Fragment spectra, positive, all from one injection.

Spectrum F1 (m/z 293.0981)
[56.050, 4] = C3H6N+, [60.045, 5] = C2H6NO+, [74.061, 11] = C3H8NO+, [86.061, 15] = C4H8NO+, [88.040, 10] = C3H6NO2+, [102.055, 6] = C4H8NO2+, [114.055, 15] = C5H8NO2+, [132.066, 73] = C5H10NO3+, [160.060, 100] = C6H10NO4+ (piece *CCN(CC(=O)O)CC(=O)O), [293.098, 44] = C10H17N2O8+ (precursor)
Annotation: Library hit: EDTA; C10H16N2O8; [M+H]+; O=C(O)CN(CCN(CC(=O)O)CC(=O)O)CC(=O)O. Eluted at 5.4 min.

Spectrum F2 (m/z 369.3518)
[81.070, 21] = C6H9+, [93.070, 35] = C7H9+, [98.061, 51], [121.101, 61] = C9H13+, [124.076, 22], [147.117, 25] = C11H15+, [206.154, 35], [291.206, 37], [351.227, 26], [369.351, 100] = C27H45+ (precursor)
Annotation: Ion formula C27H45+; adduct and structure open. Confidence 0.98. Eluted at 5.4 min.

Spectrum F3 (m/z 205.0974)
[87.100, 4], [118.065, 19] = C8H8N+ loss of C3H5NO2, [130.050, 3], [132.081, 7] = C9H10N+ loss of C2H3NO2, [144.081, 13] = C10H10N+ loss of CH3NO2, [146.060, 65] = C9H8NO+ loss of C2H5NO, [159.092, 9] = C10H11N2+ loss of CH2O2, [159.120, 3], [170.059, 5], [188.071, 100] = C11H10NO2+ loss of NH3
Annotation: Level 2: Tryptophan | C11H12N2O2 | [M+H]+ | NC(Cc1c[nH]c2ccccc12)C(=O)O Alternative with the same formula: O=C(O)CNCc1c[nH]c2ccccc12. Eluted at 5.4 min.

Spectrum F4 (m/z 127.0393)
[53.039, 5] = C4H5+ loss of C2H2O3, [55.019, 10] = C3H3O+ loss of C3H4O2, [57.034, 6] = C3H5O+ loss of C3H2O2, [71.050, 10] = C4H7O+ loss of C2O2, [81.034, 4] = C5H5O+ loss of CH2O2, [81.045, 4], [81.070, 5], [99.045, 5] = C5H7O2+ loss of CO, [109.048, 4], [127.039, 100] = C6H7O3+ (precursor)
Annotation: Ion formula C6H7O3+; adduct and structure open. Confidence 1.00. Eluted at 5.4 min.

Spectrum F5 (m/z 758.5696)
[60.082, 9] = C3H10N+, [71.074, 4], [86.097, 40] = C5H12N+, [125.000, 25] = C2H6O4P+, [184.073, 100] = C5H15NO4P+, [758.568, 57] = C42H81NO8P+ (precursor)
Annotation: PC 34:2, C42H80NO8P, [M+H]+; phosphatidylcholine by its class-specific fragments. Eluted at 5.5 min.

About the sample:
Organism or sample type: Homo sapiens
Study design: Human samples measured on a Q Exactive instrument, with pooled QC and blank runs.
Method: Q Exactive
Dataset: data grenoble-08-06-2020-blabla
Repository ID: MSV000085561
